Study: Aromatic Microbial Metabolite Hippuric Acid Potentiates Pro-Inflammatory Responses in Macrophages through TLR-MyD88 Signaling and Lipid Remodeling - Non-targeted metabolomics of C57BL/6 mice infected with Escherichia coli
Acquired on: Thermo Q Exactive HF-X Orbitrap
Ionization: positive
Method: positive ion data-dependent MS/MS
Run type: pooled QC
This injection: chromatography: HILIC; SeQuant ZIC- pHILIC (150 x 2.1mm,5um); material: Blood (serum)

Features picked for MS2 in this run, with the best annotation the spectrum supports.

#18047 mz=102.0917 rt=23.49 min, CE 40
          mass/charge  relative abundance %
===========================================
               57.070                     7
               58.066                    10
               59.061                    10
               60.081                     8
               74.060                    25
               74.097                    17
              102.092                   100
Ion formula C5H12NO+; adduct and structure open. Likely class: Carboxylic acids and derivatives.
Peak assignments: 57.070: C4H9+; 58.066: C3H8N+; 60.081: C3H10N+; 74.060: C3H8NO+; 74.097: C4H12N+; 102.092: C5H12NO+ precursor

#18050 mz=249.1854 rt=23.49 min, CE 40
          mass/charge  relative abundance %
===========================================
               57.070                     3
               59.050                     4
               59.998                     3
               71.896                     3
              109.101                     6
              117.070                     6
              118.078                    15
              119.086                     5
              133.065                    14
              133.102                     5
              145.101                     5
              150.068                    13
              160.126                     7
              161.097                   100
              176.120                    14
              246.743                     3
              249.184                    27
Ion formula C16H25O2+; adduct and structure open.
Peak assignments: 59.050: C3H7O+; 109.101: C8H13+; 117.070: C9H9+; 118.078: C9H10+•; 119.086: C9H11+; 133.065: C9H9O+; 133.102: C10H13+; 145.101: C11H13+; 150.068: C9H10O2+•; 161.097: C11H13O+; 176.120: C12H16O+•; 249.184: C16H25O2+ precursor

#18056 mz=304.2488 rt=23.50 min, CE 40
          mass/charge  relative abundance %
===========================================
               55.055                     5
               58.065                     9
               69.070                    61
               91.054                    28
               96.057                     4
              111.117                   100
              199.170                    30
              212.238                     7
Ion formula C16H34NO4+; adduct and structure open. Likely class: Carboxylic acids and derivatives.
Peak assignments: 55.055: C4H7+; 69.070: C5H9+; 91.054: C7H7+; 111.117: C8H15+; 199.170: C12H23O2+; 212.238: C14H30N+

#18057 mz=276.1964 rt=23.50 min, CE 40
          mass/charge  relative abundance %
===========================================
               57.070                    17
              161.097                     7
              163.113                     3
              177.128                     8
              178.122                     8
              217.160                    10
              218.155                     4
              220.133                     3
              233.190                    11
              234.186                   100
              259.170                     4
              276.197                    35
Ion formula C17H26NO2+; adduct and structure open.
Peak assignments: 57.070: C4H9+; 161.097: C11H13O+; 177.128: C12H17O+; 178.122: C11H16NO+; 217.160: C15H21O+; 233.190: C16H25O+; 234.186: C15H24NO+; 259.170: C17H23O2+; 276.197: C17H26NO2+ precursor

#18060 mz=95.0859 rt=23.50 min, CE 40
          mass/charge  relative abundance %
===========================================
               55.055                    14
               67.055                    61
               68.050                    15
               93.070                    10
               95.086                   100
Ion formula C7H11+; adduct and structure open.
Peak assignments: 55.055: C4H7+; 67.055: C5H7+; 95.086: C7H11+ precursor

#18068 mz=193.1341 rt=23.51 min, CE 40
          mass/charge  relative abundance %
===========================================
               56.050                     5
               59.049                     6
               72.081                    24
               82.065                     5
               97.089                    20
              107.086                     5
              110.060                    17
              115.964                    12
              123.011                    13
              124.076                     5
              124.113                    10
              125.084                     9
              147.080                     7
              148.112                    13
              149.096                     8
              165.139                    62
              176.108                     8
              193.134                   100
Ion formula C11H17N2O+; adduct and structure open.
Peak assignments: 56.050: C3H6N+; 59.049: C3H7O+; 72.081: C4H10N+; 82.065: C5H8N+; 107.086: C8H11+; 110.060: C6H8NO+; 124.076: C7H10NO+; 124.113: C8H14N+; 147.080: C10H11O+; 148.112: C10H14N+; 149.096: C10H13O+; 165.139: C10H17N2+; 176.108: C11H14NO+; 193.134: C11H17N2O+ precursor

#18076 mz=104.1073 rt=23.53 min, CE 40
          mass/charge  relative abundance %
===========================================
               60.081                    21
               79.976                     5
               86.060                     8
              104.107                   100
Ion formula C5H14NO+; adduct and structure open. Likely class: Organonitrogen compounds.
Peak assignments: 60.081: C3H10N+; 104.107: C5H14NO+ precursor

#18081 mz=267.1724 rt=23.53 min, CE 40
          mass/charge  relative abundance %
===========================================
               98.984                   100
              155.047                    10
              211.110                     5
[M+H]+ of C12H27O4P: Tributyl phosphate, CCCCOP(=O)(OCCCC)OCCCC. Likely class: Organic phosphoric acids and derivatives.
Peak assignments: 98.984: H4O4P+; 155.047: C4H12O4P+; 211.110: C8H20O4P+
Candidates for C12H27O4P [M+H]+, with the chance of each: Tributyl phosphate, CCCCOP(=O)(OCCCC)OCCCC 0.91; something else 0.09

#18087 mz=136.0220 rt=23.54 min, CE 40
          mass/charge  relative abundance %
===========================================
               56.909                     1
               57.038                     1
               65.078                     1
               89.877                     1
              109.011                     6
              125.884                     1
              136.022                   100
Ion formula C7H6NS+; adduct and structure open.
Peak assignments: 109.011: C6H5S+; 136.022: C7H6NS+ precursor

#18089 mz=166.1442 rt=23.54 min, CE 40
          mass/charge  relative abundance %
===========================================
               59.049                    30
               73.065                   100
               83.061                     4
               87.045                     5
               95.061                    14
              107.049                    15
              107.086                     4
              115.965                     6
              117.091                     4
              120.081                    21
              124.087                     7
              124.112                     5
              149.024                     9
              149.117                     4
Likely formula C7H16O3 ([M+NH4]+, ion C7H20NO3+). Likely class: Organooxygen compounds.
Peak assignments: 59.049: C3H7O+; 73.065: C4H9O+; 87.045: C4H7O2+; 117.091: C6H13O2+; 149.117: C7H17O3+
Candidates for C7H16O3 [M+NH4]+, with the chance of each: 1-(1-methoxypropan-2-yloxy)propan-2-ol, COCC(C)OCC(C)O 0.14; 1-(2-methoxypropoxy)propan-2-ol, COC(C)COCC(C)O 0.04; 2-(1-methoxypropan-2-yloxy)propan-1-ol, COCC(C)OC(C)CO 0.04; 1-ethoxy-2-(2-methoxyethoxy)ethane, CCOCCOCCOC 0.03; something else 0.75

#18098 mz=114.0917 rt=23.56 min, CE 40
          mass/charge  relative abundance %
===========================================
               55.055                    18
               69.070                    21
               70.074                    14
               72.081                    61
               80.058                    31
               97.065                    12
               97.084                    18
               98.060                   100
Ion formula C6H12NO+; adduct and structure open.
Peak assignments: 55.055: C4H7+; 69.070: C5H9+; 72.081: C4H10N+; 97.065: C6H9O+; 98.060: C5H8NO+

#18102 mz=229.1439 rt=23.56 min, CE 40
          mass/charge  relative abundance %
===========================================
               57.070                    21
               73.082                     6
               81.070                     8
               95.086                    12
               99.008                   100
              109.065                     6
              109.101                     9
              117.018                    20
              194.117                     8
Likely formula C12H20O4 ([M+H]+, ion C12H21O4+). Likely class: Fatty Acyls.
Peak assignments: 57.070: C4H9+; 81.070: C6H9+; 95.086: C7H11+; 99.008: C4H3O3+; 109.065: C7H9O+; 109.101: C8H13+; 117.018: C4H5O4+
Candidates for C12H20O4 [M+H]+, with the chance of each: bis(2-methylpropyl) (E)-but-2-enedioate, CC(C)COC(=O)C=CC(=O)OCC(C)C 0.30; Dibutyl maleate, CCCCOC(=O)C=CC(=O)OCCCC 0.29; bis(2-methylpropyl) 2-methylidenepropanedioate, C=C(C(=O)OCC(C)C)C(=O)OCC(C)C 0.05; something else 0.36

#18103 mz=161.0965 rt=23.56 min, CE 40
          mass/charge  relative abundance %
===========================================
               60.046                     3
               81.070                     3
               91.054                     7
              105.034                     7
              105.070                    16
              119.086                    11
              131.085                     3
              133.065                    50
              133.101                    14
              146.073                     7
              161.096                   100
Ion formula C11H13O+; adduct and structure open. Possibly formed in the source.
Peak assignments: 81.070: C6H9+; 91.054: C7H7+; 105.034: C7H5O+; 105.070: C8H9+; 119.086: C9H11+; 131.085: C10H11+; 133.065: C9H9O+; 133.101: C10H13+; 146.073: C10H10O+•; 161.096: C11H13O+ precursor

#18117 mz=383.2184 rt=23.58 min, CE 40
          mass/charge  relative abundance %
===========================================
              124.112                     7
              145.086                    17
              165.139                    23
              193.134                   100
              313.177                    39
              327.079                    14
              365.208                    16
Ion C19H31N2O6+; neutral C19H30N2O6, RDBE 6; structure open.
Peak assignments: 124.112: C8H14N+; 145.086: C7H13O3+; 165.139: C10H17N2+; 193.134: C11H17N2O+; 313.177: C15H25N2O5+; 365.208: C19H29N2O5+

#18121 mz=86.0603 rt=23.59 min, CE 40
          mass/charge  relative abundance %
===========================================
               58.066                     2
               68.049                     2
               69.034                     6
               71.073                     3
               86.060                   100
Ion formula C4H8NO+; adduct and structure open. Possibly formed in the source.
Peak assignments: 58.066: C3H8N+; 68.049: C4H6N+; 69.034: C4H5O+; 86.060: C4H8NO+ precursor

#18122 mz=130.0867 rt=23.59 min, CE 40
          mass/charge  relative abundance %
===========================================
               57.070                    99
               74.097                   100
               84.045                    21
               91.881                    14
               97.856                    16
Likely formula C6H11NO2 ([M+H]+, ion C6H12NO2+).
Peak assignments: 57.070: C4H9+; 74.097: C4H12N+; 84.045: C4H6NO+
Candidates for C6H11NO2 [M+H]+, with the chance of each: Pipecolic acid, O=C(O)C1CCCCN1 0.37; N-(2-methylpropyl)-2-oxoacetamide, CC(C)CNC(=O)C=O 0.04; something else 0.59

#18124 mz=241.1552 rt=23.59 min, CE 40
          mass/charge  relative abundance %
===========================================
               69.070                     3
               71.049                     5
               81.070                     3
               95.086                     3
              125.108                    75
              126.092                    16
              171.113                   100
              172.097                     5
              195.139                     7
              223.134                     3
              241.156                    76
Ion formula C12H21N2O3+; adduct and structure open. Likely class: Carboxylic acids and derivatives.
Peak assignments: 71.049: C4H7O+; 125.108: C7H13N2+; 126.092: C7H12NO+; 171.113: C8H15N2O2+; 172.097: C8H14NO3+; 241.156: C12H21N2O3+ precursor

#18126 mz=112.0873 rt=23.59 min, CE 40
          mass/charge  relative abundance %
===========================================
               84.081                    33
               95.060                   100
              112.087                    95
Likely formula C5H9N3 ([M+H]+, ion C5H10N3+).
Peak assignments: 95.060: C5H7N2+; 112.087: C5H10N3+ precursor
Candidates for C5H9N3 [M+H]+, with the chance of each: Histamine, NCCc1c[nH]cn1 0.15; something else 0.85

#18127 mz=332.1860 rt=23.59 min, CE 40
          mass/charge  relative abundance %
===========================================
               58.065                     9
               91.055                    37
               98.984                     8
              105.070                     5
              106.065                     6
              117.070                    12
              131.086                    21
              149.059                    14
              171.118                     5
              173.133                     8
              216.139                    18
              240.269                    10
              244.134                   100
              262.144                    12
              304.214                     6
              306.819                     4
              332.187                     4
Ion formula C19H26NO4+; adduct and structure open.
Peak assignments: 58.065: C3H8N+; 91.055: C7H7+; 105.070: C8H9+; 106.065: C7H8N+; 117.070: C9H9+; 131.086: C10H11+; 149.059: C9H9O2+; 171.118: C13H15+; 173.133: C13H17+; 216.139: C14H18NO+; 244.134: C15H18NO2+; 262.144: C15H20NO3+; 332.187: C19H26NO4+ precursor

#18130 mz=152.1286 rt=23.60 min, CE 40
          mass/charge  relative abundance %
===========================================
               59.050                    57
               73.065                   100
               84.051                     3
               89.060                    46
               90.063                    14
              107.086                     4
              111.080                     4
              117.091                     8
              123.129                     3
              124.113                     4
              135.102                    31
Likely formula C6H14O3 ([M+NH4]+, ion C6H18NO3+). Likely class: Organooxygen compounds.
Peak assignments: 59.050: C3H7O+; 73.065: C4H9O+; 89.060: C4H9O2+; 117.091: C6H13O2+; 135.102: C6H15O3+
Candidates for C6H14O3 [M+NH4]+, with the chance of each: 2-(2-Ethoxyethoxy)ethanol, CCOCCOCCO 0.59; something else 0.41

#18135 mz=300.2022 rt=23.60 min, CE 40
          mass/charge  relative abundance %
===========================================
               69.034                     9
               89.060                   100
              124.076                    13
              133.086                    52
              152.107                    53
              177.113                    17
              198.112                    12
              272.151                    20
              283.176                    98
Ion formula C12H30NO7+; adduct and structure open. Likely class: Organooxygen compounds.
Peak assignments: 69.034: C4H5O+; 89.060: C4H9O2+; 133.086: C6H13O3+; 152.107: C9H14NO+; 198.112: C10H16NO3+; 283.176: C12H27O7+

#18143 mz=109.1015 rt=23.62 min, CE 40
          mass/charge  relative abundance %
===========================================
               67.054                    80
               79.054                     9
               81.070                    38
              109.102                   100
Ion formula C8H13+; adduct and structure open.
Peak assignments: 67.054: C5H7+; 79.054: C6H7+; 81.070: C6H9+; 109.102: C8H13+ precursor

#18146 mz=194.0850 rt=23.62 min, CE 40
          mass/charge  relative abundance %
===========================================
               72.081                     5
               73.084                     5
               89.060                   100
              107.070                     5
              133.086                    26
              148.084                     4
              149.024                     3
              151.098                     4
Ion formula C7H16NO3S+; adduct and structure open.
Peak assignments: 72.081: C4H10N+; 89.060: C4H9O2+; 107.070: C4H11O3+; 133.086: C6H13O3+

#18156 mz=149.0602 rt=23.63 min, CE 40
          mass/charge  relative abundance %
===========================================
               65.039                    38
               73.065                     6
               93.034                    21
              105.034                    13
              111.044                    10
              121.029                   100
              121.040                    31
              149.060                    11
Ion formula C9H9O2+; adduct and structure open.
Peak assignments: 65.039: C5H5+; 93.034: C6H5O+; 105.034: C7H5O+; 111.044: C6H7O2+; 121.029: C7H5O2+; 149.060: C9H9O2+ precursor
Candidates for C9H10O3 [M+H-H2O]+, with the chance of each: Ethyl salicylate, CCOC(=O)c1ccccc1O 0.11; 2-Ethoxybenzoic acid, CCOc1ccccc1C(=O)O 0.03; something else 0.86

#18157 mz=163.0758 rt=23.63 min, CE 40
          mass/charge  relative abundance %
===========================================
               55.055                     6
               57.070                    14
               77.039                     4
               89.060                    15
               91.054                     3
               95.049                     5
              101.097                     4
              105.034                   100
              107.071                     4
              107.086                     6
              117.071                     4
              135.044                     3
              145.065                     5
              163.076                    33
Ion formula C10H11O2+; adduct and structure open.
Peak assignments: 55.055: C4H7+; 77.039: C6H5+; 95.049: C6H7O+; 105.034: C7H5O+; 107.086: C8H11+; 145.065: C10H9O+; 163.076: C10H11O2+ precursor
Candidates for C10H10O2 [M+H]+, with the chance of each: Benzoylacetone, CC(=O)CC(=O)c1ccccc1 0.48; Allyl benzoate, C=CCOC(=O)c1ccccc1 0.10; something else 0.42

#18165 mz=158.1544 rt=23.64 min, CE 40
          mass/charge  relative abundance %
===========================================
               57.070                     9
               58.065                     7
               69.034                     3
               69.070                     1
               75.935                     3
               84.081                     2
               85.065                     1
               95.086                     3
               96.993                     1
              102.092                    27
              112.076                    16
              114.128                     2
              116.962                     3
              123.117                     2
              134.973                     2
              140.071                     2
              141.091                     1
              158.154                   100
Ion formula C9H20NO+; adduct and structure open.
Peak assignments: 57.070: C4H9+; 58.065: C3H8N+; 69.034: C4H5O+; 69.070: C5H9+; 84.081: C5H10N+; 85.065: C5H9O+; 95.086: C7H11+; 102.092: C5H12NO+; 114.128: C7H16N+; 123.117: C9H15+; 158.154: C9H20NO+ precursor

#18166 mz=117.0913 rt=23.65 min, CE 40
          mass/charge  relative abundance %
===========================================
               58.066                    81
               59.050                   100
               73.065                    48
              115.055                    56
Ion formula C6H13O2+; adduct and structure open. Possibly formed in the source.
Peak assignments: 59.050: C3H7O+; 73.065: C4H9O+

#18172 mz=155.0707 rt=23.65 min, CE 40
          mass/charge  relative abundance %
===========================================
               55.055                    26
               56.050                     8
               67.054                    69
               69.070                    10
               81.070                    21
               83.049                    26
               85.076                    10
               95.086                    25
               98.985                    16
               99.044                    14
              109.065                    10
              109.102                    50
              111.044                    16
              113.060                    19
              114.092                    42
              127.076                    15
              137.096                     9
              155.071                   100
Ion formula C8H11O3+; adduct and structure open. Possibly formed in the source.
Peak assignments: 55.055: C4H7+; 67.054: C5H7+; 69.070: C5H9+; 81.070: C6H9+; 83.049: C5H7O+; 99.044: C5H7O2+; 109.065: C7H9O+; 111.044: C6H7O2+; 113.060: C6H9O2+; 127.076: C7H11O2+; 155.071: C8H11O3+ precursor

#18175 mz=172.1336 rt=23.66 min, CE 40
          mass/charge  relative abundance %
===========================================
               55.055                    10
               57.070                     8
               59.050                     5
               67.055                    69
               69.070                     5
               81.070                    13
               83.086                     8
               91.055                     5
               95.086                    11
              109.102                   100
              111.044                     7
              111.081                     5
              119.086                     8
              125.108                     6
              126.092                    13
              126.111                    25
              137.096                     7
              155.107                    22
Ion formula C9H18NO2+; adduct and structure open.
Peak assignments: 55.055: C4H7+; 57.070: C4H9+; 59.050: C3H7O+; 67.055: C5H7+; 69.070: C5H9+; 81.070: C6H9+; 83.086: C6H11+; 91.055: C7H7+; 95.086: C7H11+; 109.102: C8H13+; 111.081: C7H11O+; 119.086: C9H11+; 137.096: C9H13O+; 155.107: C9H15O2+
